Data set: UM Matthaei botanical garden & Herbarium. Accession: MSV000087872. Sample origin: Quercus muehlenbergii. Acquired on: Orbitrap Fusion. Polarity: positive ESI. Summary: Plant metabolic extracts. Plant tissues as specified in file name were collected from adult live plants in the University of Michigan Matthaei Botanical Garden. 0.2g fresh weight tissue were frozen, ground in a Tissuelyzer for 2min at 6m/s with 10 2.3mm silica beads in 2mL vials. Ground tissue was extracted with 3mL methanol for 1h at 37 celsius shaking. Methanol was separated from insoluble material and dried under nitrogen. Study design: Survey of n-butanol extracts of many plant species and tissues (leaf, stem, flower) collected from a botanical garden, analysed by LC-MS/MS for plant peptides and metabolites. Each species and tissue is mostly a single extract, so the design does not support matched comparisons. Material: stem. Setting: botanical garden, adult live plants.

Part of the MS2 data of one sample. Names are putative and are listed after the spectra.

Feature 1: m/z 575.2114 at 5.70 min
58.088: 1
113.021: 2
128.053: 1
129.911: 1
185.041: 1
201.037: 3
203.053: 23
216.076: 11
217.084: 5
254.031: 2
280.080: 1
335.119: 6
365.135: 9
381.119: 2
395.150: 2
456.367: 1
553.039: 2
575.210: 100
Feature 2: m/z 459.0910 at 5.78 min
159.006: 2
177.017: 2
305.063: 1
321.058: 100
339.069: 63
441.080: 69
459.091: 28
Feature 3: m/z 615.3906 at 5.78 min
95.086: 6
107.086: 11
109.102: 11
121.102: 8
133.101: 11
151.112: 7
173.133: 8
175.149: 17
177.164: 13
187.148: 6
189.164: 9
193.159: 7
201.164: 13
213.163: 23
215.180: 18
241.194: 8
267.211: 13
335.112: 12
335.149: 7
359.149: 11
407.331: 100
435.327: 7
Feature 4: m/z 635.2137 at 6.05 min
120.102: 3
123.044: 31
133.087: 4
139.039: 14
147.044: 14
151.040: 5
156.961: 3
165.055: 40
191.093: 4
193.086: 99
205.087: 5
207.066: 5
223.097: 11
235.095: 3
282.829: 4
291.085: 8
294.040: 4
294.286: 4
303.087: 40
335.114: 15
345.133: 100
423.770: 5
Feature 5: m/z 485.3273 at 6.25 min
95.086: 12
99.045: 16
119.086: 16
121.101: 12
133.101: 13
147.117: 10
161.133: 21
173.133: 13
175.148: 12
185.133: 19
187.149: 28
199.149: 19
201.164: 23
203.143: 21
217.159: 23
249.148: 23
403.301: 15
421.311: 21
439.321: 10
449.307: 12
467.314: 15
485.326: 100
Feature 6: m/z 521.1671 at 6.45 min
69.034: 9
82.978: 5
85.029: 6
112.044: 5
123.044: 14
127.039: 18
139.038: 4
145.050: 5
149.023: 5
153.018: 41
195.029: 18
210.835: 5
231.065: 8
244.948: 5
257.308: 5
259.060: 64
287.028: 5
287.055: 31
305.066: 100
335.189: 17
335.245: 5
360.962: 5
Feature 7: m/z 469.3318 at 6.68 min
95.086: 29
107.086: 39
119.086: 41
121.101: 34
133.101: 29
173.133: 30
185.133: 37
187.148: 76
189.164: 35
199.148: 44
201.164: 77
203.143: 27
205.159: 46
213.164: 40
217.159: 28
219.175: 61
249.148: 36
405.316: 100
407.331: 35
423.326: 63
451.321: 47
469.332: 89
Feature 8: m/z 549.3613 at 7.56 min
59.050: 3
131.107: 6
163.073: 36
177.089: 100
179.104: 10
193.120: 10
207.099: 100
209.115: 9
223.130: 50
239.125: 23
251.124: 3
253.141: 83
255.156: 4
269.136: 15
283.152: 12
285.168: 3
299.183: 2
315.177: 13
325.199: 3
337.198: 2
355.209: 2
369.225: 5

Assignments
1 (575.2114): Likely formula C27H36O12 ([M+Na]+, ion C27H36NaO12+).
Fragment ions: 113.021 = C3H6NaO3+; 185.041 = C6H10NaO5+; 201.037 = C6H10NaO6+; 203.053 = C6H12NaO6+; 216.076 = C11H13NaO3+•; 217.084 = C11H14NaO3+; 335.119 = C10H23O12+; 365.135 = C20H22NaO5+; 381.119 = C18H21O9+ loss of C9H15NaO3; 575.210 = C27H36NaO12+ (precursor)
Possible structures for C27H36O12 [M+Na]+ (probability): C=CCc1cc(OC)c(OC(CO)C(OC2OC(CO)C(O)C(O)C2O)c2ccc(O)c(OC)c2)c(OC)c1 (in silico): 0.13; COCC=Cc1ccc(OC(CO)C(OC2OC(CO)C(O)C(O)C2O)c2ccc(O)c(OC)c2)c(OC)c1 (in silico): 0.08; none of these: 0.79
2 (459.0910): Likely formula C20H20O11 ([M+Na]+, ion C20H20NaO11+).
Fragment ions: 321.058 = C13H14NaO8+ loss of C7H6O3; 339.069 = C13H16NaO9+ loss of C7H4O2; 441.080 = C20H18NaO10+ loss of H2O; 459.091 = C20H20NaO11+ (precursor)
3 (615.3906): The ion is C36H55O8+. Likely class: Prenol lipids.
Fragment ions: 95.086 = C7H11+; 107.086 = C8H11+; 109.102 = C8H13+; 121.102 = C9H13+; 133.101 = C10H13+; 151.112 = C10H15O+; 173.133 = C13H17+; 175.149 = C13H19+; 177.164 = C13H21+; 187.148 = C14H19+; 189.164 = C14H21+; 193.159 = C13H21O+; 201.164 = C15H21+; 213.163 = C16H21+; 215.180 = C16H23+; 241.194 = C18H25+; 267.211 = C20H27+; 335.112 = C17H19O7+; 335.149 = C18H23O6+; 359.149 = C20H23O6+; 407.331 = C29H43O+; 435.327 = C30H43O2+ loss of C6H12O6
4 (635.2137): Likely formula C34H34O12 ([M+H]+, ion C34H35O12+). Likely class: Flavonoids. Estimated probability 0.97.
Fragment ions: 123.044 = C7H7O2+; 139.039 = C7H7O3+; 147.044 = C9H7O2+; 151.040 = C8H7O3+; 165.055 = C9H9O3+; 193.086 = C11H13O3+; 205.087 = C12H13O3+; 207.066 = C11H11O4+; 223.097 = C12H15O4+; 291.085 = C15H15O6+; 303.087 = C16H15O6+; 335.114 = C17H19O7+; 345.133 = C19H21O6+
5 (485.3273): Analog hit: a known compound | C=C(C)C1CCC2(C(=O)O)CCC3(C)C(CCC4C5(C)CCC(=O)C(C)(C)C5C(O)CC43C)C12 | [M+H]+ | delta +13.9793 | +O -H2. Ion C30H45O5+, neutral C30H44O5. The formula is firmer than the structure.
Fragment ions: 95.086 = C7H11+; 119.086 = C9H11+; 121.101 = C9H13+; 133.101 = C10H13+; 147.117 = C11H15+; 161.133 = C12H17+; 173.133 = C13H17+; 175.148 = C13H19+; 185.133 = C14H17+; 187.149 = C14H19+; 199.149 = C15H19+; 201.164 = C15H21+; 203.143 = C14H19O+; 217.159 = C15H21O+; 403.301 = C29H39O+ loss of CH6O4; 421.311 = C29H41O2+ loss of CH2O2 + H2O; 449.307 = C30H41O3+ loss of 2 H2O; 467.314 = C30H43O4+ loss of H2O; 485.326 = C30H45O5+ (precursor)
6 (521.1671): Likely formula C25H28O12 ([M+H]+, ion C25H29O12+). Likely class: Flavonoids. Estimated probability 0.96.
Fragment ions: 69.034 = C4H5O+; 85.029 = C4H5O2+; 123.044 = C7H7O2+; 127.039 = C6H7O3+; 139.038 = C7H7O3+; 145.050 = C6H9O4+; 149.023 = C8H5O3+; 153.018 = C7H5O4+; 195.029 = C9H7O5+; 231.065 = C13H11O4+; 259.060 = C14H11O5+; 287.055 = C15H11O6+; 305.066 = C15H13O7+
7 (469.3318): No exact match. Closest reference: Asiatic Acid, CC1CCC2(C(=O)O)CCC3(C)C(=CCC4C5(C)CC(O)C(O)C(C)(CO)C5CCC43C)C2C1C ([M+H-H2O]+ 471.3469), shifted by -2.0157 (-H2). Ion formula C30H45O4+. The link is tentative.
Fragment ions: 95.086 = C7H11+; 107.086 = C8H11+; 119.086 = C9H11+; 121.101 = C9H13+; 133.101 = C10H13+; 173.133 = C13H17+; 185.133 = C14H17+; 187.148 = C14H19+; 189.164 = C14H21+; 199.148 = C15H19+; 201.164 = C15H21+; 203.143 = C14H19O+; 205.159 = C14H21O+; 213.164 = C16H21+; 217.159 = C15H21O+; 219.175 = C15H23O+; 405.316 = C29H41O+ loss of CH2O2 + H2O; 407.331 = C29H43O+ loss of CH2O3; 423.326 = C29H43O2+ loss of CH2O2; 451.321 = C30H43O3+ loss of H2O; 469.332 = C30H45O4+ (precursor)
8 (549.3613): Unknown.
